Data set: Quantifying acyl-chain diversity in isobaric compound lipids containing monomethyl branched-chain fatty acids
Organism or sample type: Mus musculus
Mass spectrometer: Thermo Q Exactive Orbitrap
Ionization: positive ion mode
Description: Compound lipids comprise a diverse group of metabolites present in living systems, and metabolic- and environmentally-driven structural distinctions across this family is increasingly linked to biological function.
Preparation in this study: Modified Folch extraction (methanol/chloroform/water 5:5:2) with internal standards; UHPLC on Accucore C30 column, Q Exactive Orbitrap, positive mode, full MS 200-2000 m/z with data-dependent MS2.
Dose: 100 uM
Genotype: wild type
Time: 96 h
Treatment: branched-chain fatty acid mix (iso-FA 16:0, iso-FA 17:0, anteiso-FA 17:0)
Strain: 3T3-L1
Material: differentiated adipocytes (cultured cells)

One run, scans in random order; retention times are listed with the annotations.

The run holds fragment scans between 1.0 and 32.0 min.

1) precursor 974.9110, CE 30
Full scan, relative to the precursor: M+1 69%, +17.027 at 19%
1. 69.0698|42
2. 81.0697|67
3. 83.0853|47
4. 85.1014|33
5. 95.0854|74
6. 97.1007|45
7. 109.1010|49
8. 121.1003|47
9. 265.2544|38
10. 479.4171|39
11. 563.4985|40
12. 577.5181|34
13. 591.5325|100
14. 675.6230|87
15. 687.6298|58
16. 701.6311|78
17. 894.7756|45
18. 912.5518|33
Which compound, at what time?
Ion formula C62H120NO6+; adduct and structure open. Class: Glycerolipids. Elutes at 28.80 min.
Annotated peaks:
69.0698 = C5H9+
81.0697 = C6H9+
83.0853 = C6H11+
85.1014 = C6H13+
95.0854 = C7H11+
97.1007 = C7H13+
109.1010 = C8H13+
121.1003 = C9H13+
577.5181 = C37H69O4+
591.5325 = C38H71O4+
701.6311 = C45H83NO4+•

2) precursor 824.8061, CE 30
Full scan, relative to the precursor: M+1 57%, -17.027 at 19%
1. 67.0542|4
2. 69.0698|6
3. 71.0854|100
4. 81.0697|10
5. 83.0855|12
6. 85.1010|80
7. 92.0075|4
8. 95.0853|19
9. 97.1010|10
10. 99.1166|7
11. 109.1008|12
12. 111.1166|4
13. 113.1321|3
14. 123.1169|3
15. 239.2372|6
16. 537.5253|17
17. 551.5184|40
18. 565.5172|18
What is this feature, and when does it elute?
Ion C52H106NO5+, likely [M+NH4]+ of C52H102O5; structure open. Class: Glycerolipids. Elutes at 27.83 min.
Annotated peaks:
67.0542 = C5H7+
69.0698 = C5H9+
71.0854 = C5H11+
81.0697 = C6H9+
83.0855 = C6H11+
85.1010 = C6H13+
95.0853 = C7H11+
97.1010 = C7H13+
99.1166 = C7H15+
109.1008 = C8H13+
111.1166 = C8H15+
239.2372 = C16H31O+

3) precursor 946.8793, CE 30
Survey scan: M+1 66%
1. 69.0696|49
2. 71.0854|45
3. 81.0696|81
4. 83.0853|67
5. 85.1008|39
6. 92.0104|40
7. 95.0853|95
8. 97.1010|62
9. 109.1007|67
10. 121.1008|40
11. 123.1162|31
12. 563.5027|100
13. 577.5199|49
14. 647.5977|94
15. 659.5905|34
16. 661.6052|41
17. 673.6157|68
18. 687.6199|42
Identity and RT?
Ion formula C60H116NO6+; adduct and structure open. Elutes at 28.02 min.
Annotated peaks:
69.0696 = C5H9+
71.0854 = C5H11+
81.0696 = C6H9+
83.0853 = C6H11+
85.1008 = C6H13+
95.0853 = C7H11+
97.1010 = C7H13+
109.1007 = C8H13+
121.1008 = C9H13+
123.1162 = C9H15+
563.5027 = C36H67O4+
647.5977 = C42H79O4+

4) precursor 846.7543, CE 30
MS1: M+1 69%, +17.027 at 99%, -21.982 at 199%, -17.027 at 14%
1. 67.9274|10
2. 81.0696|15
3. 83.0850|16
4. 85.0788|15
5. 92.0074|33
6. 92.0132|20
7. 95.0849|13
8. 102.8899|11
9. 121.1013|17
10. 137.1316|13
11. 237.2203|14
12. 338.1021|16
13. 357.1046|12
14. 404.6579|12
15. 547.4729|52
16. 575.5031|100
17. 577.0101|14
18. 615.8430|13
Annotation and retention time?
Ion C53H100NO6+, likely [M+NH4]+ of C53H96O6; structure open. Elutes at 28.18 min.
Annotated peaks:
81.0696 = C6H9+
83.0850 = C6H11+
95.0849 = C7H11+
121.1013 = C9H13+
137.1316 = C10H17+
237.2203 = C16H29O+
575.5031 = C37H67O4+

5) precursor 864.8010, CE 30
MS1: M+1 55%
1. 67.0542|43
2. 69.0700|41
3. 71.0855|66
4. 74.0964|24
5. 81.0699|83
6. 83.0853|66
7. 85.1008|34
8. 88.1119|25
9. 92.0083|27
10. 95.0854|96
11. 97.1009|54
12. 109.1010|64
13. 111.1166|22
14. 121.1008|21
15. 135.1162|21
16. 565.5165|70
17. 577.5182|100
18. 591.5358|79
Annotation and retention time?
Ion formula C54H106NO6+; adduct and structure open. Class: Glycerolipids. Elutes at 28.64 min.
Annotated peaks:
67.0542 = C5H7+
69.0700 = C5H9+
71.0855 = C5H11+
81.0699 = C6H9+
83.0853 = C6H11+
85.1008 = C6H13+
95.0854 = C7H11+
97.1009 = C7H13+
109.1010 = C8H13+
111.1166 = C8H15+
121.1008 = C9H13+
135.1162 = C10H15+
565.5165 = C36H69O4+
577.5182 = C37H69O4+

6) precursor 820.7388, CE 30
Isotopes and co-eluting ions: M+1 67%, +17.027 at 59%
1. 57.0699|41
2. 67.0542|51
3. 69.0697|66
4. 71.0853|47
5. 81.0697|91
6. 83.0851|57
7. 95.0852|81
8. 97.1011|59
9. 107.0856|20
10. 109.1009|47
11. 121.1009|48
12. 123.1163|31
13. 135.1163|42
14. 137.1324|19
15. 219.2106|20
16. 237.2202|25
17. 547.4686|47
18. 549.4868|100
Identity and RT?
Ion formula C51H98NO6+; adduct and structure open. Class: Glycerolipids. Elutes at 27.98 min.
Annotated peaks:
57.0699 = C4H9+
67.0542 = C5H7+
69.0697 = C5H9+
71.0853 = C5H11+
81.0697 = C6H9+
83.0851 = C6H11+
95.0852 = C7H11+
97.1011 = C7H13+
107.0856 = C8H11+
109.1009 = C8H13+
121.1009 = C9H13+
123.1163 = C9H15+
135.1163 = C10H15+
137.1324 = C10H17+
219.2106 = C16H27+
237.2202 = C16H29O+
549.4868 = C35H65O4+

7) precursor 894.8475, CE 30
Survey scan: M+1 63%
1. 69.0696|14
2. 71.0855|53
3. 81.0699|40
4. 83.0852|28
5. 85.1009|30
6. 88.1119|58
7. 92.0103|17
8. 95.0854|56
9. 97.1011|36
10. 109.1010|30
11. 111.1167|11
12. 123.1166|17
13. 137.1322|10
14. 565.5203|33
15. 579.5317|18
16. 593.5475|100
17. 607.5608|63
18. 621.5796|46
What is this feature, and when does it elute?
Ion formula C56H112NO6+; adduct and structure open. Class: Glycerolipids. Elutes at 28.10 min.
Annotated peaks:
69.0696 = C5H9+
71.0855 = C5H11+
81.0699 = C6H9+
83.0852 = C6H11+
85.1009 = C6H13+
95.0854 = C7H11+
97.1011 = C7H13+
109.1010 = C8H13+
111.1167 = C8H15+
123.1166 = C9H15+
137.1322 = C10H17+
579.5317 = C37H71O4+
593.5475 = C38H73O4+
621.5796 = C40H77O4+

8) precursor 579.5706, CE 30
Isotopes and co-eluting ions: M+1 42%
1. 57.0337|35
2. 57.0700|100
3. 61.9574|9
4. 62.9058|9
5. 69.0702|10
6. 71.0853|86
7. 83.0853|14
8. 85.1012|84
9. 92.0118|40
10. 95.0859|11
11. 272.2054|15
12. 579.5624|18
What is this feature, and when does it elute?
Ion C38H75O3+; neutral C38H74O3, RDBE 2; structure open. Elutes at 28.66 min.
Annotated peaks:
57.0337 = C3H5O+
57.0700 = C4H9+
69.0702 = C5H9+
71.0853 = C5H11+
83.0853 = C6H11+
85.1012 = C6H13+
95.0859 = C7H11+
